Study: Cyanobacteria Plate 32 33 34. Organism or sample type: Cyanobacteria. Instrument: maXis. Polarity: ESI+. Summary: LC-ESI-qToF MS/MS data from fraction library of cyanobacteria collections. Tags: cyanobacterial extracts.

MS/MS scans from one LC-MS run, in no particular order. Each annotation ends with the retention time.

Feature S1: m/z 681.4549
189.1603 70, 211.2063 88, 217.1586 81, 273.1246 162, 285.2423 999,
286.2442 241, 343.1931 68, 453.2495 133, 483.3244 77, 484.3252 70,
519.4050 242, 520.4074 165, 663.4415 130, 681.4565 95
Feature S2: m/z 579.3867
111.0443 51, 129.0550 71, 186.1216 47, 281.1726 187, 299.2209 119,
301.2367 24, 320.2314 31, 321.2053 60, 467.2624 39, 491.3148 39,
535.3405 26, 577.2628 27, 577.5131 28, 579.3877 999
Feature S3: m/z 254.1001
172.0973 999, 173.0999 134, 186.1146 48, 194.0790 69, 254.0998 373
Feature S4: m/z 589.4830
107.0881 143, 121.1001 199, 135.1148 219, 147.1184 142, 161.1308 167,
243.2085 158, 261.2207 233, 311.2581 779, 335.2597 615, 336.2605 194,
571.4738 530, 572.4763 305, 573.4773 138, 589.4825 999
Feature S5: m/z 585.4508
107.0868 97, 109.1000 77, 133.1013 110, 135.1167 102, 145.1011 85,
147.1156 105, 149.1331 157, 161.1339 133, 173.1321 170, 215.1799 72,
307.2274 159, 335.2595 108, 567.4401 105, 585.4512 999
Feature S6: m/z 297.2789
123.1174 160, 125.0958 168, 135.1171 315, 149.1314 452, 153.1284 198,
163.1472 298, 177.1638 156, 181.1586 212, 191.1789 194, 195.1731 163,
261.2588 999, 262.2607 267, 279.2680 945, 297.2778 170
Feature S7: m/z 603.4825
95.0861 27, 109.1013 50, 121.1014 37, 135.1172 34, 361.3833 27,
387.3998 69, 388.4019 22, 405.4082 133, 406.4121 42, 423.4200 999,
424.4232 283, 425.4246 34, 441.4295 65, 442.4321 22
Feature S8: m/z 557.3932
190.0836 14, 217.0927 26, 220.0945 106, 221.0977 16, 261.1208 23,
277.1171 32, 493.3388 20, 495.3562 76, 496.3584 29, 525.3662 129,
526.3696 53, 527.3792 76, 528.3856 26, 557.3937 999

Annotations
S1 (681.4549): Level 4: C33H55F3N10O2 | [M+H]+. Retention time: 9.1 min.
Fragment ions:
  189.1603 = C9H21N2O2+
  211.2063 = C14H27O+
  273.1246 = C13H14FN6+
  453.2495 = C23H32F3N4O2+
  663.4415 = C33H54F3N10O+ loss of H2O
  681.4565 = C33H56F3N10O2+ precursor
S2 (579.3867): Likely formula C31H56O8 ([M+Na]+, ion C31H56NaO8+). Retention time: 10.2 min.
Fragment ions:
  111.0443 = C6H7O2+
  129.0550 = C6H9O3+
  301.2367 = C17H33O4+
  467.2624 = C23H40NaO8+
  579.3877 = C31H56NaO8+ precursor
S3 (254.1001): Likely formula C10H17NO5 ([M+Na]+, ion C10H17NNaO5+). Class: Carboxylic acids and derivatives. Estimated probability 0.91. Retention time: 10.4 min.
Structure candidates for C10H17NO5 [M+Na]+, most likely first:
  2-[acetyl(2-acetyloxyethyl)amino]ethyl acetate, CC(=O)OCCN(CCOC(C)=O)C(C)=O: 42%
  (2-acetamido-3-acetyloxybutyl) acetate, CC(=O)NC(COC(C)=O)C(C)OC(C)=O: 4%
  CC(=O)OCC(COC(C)=O)N(C)C(C)=O (in silico): 3%
  none of these: 51%
Fragment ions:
  172.0973 = C8H14NO3+ loss of C2H3NaO2
  194.0790 = C8H13NNaO3+ loss of C2H4O2
  254.0998 = C10H17NNaO5+ precursor
S4 (589.4830): Likely formula C37H64O5 ([M+H]+, ion C37H65O5+). Retention time: 11.0 min.
Fragment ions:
  121.1001 = C9H13+
  261.2207 = C18H29O+
  311.2581 = C19H35O3+
  335.2597 = C21H35O3+
  571.4738 = C37H63O4+ loss of H2O
  572.4763 = C37H64O4+•
  589.4825 = C37H65O5+ precursor
S5 (585.4508): Ion formula probably C37H61O5+. Retention time: 10.0 min.
Fragment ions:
  109.1000 = C8H13+
  133.1013 = C10H13+
  135.1167 = C10H15+
  145.1011 = C11H13+
  149.1331 = C11H17+
  173.1321 = C13H17+
  215.1799 = C16H23+
  307.2274 = C19H31O3+
  335.2595 = C21H35O3+
  567.4401 = C37H59O4+ loss of H2O
  585.4512 = C37H61O5+ precursor
S6 (297.2789): The ion is C19H37O2+. Retention time: 9.5 min.
Fragment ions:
  123.1174 = C9H15+
  125.0958 = C8H13O+
  135.1171 = C10H15+
  149.1314 = C11H17+
  163.1472 = C12H19+
  181.1586 = C12H21O+
  195.1731 = C13H23O+
  261.2588 = C19H33+ loss of 2 H2O
  279.2680 = C19H35O+ loss of H2O
  297.2778 = C19H37O2+ precursor
S7 (603.4825): Likely formula C34H66O8 ([M+H]+, ion C34H67O8+). Retention time: 8.5 min.
Fragment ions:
  109.1013 = C8H13+
  405.4082 = C28H53O+
  423.4200 = C28H55O2+
  441.4295 = C28H57O3+
S8 (557.3932): Likely formula C31H54N2O5 ([M+Na]+, ion C31H54N2NaO5+). Retention time: 8.0 min.
Structure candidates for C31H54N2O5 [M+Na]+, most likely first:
  CCCCCCCCCC(C)=CC(CC=CCCC(=O)N(C)C(COC)C(=O)N1CCCC1C(C)=O)OC: 33%
  none of these: 67%
Fragment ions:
  190.0836 = C9H13NNaO2+
  220.0945 = C10H15NNaO3+
  261.1208 = C12H18N2NaO3+
  525.3662 = C30H50N2NaO4+ loss of CH4O
  527.3792 = C30H52N2NaO4+ loss of CH2O
  557.3937 = C31H54N2NaO5+ precursor
